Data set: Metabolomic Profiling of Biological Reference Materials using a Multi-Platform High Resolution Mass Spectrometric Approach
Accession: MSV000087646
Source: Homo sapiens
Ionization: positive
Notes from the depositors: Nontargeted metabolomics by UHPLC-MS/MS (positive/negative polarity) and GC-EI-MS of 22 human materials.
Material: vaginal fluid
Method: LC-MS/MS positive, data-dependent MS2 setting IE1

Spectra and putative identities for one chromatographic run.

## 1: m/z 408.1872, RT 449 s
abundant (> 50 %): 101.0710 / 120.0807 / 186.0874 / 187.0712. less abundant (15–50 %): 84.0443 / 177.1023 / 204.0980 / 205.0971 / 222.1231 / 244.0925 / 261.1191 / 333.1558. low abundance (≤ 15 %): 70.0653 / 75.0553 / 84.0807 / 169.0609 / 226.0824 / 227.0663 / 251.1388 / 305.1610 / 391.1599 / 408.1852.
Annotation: C18H26N5O6+; most likely C18H25N5O6 as [M+H]+. No structure assigned. (p = 1.00).
Fragment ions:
  408.1852 C18H26N5O6+ precursor
  391.1599 C18H23N4O6+ (NH3 lost)
  333.1558 C16H21N4O4+ (C2H5NO2 lost)
  305.1610 C15H21N4O3+
  261.1191 C9H17N4O5+
  251.1388 C13H19N2O3+
  244.0925 C9H14N3O5+
  227.0663 C9H11N2O5+
  226.0824 C9H12N3O4+
  222.1231 C11H16N3O2+
  205.0971 C11H13N2O2+
  204.0980 C7H14N3O4+
  187.0712 C7H11N2O4+
  186.0874 C7H12N3O3+
  177.1023 C10H13N2O+
  169.0609 C7H9N2O3+
  120.0807 C8H10N+
  101.0710 C4H9N2O+
  84.0807 C5H10N+
  84.0443 C4H6NO+
  75.0553 C2H7N2O+
  70.0653 C4H8N+
Chance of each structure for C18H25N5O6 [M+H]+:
  NC(=O)CCC(NC(=O)CNC(=O)C(N)Cc1ccccc1)C(=O)NCC(=O)O (in silico), p=24%
  something else, p=76%

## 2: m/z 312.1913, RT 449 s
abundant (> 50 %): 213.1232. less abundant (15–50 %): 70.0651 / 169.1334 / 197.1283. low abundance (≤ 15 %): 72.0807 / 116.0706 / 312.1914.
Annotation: Level 2: Val-pro-pro | C15H25N3O4 | [M+H]+ | CC(C)C(N)C(=O)N1CCCC1C(=O)N1CCCC1C(=O)O Isomers are not excluded.
Fragment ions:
  312.1914 C15H26N3O4+ precursor
  213.1232 C10H17N2O3+ from *N1CCCC1C(=O)N1CCCC1C(=O)O
  197.1283 C10H17N2O2+ from *C(=O)C1CCCN1C(=O)C(N)C(C)C
  169.1334 C9H17N2O+ from *C1CCCN1C(=O)C(N)C(C)C
  116.0706 C5H10NO2+ from *N1CCCC1C(=O)O
  72.0807 C4H10N+ valine immonium
  70.0651 C4H8N+ pyrrolinium (proline/pyrrolidine immonium)

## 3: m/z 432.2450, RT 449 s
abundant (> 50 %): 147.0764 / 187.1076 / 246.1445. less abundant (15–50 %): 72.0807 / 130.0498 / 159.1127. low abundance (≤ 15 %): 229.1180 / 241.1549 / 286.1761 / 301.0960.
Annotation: C18H34N5O7+; most likely C18H33N5O7 as [M+H]+. No structure assigned. Likely class: Carboxylic acids and derivatives. (p = 0.99).
Fragment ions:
  286.1761 C13H24N3O4+
  246.1445 C10H20N3O4+
  241.1549 C12H21N2O3+
  229.1180 C10H17N2O4+
  187.1076 C8H15N2O3+
  159.1127 C7H15N2O2+
  147.0764 C5H11N2O3+
  130.0498 C5H8NO3+
  72.0807 C4H10N+
Chance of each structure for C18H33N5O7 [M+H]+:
  CC(C)C(NC(=O)C(N)CO)C(=O)NC(C(=O)NC(CCC(N)=O)C(=O)O)C(C)C (in silico), p=17%
  something else, p=83%
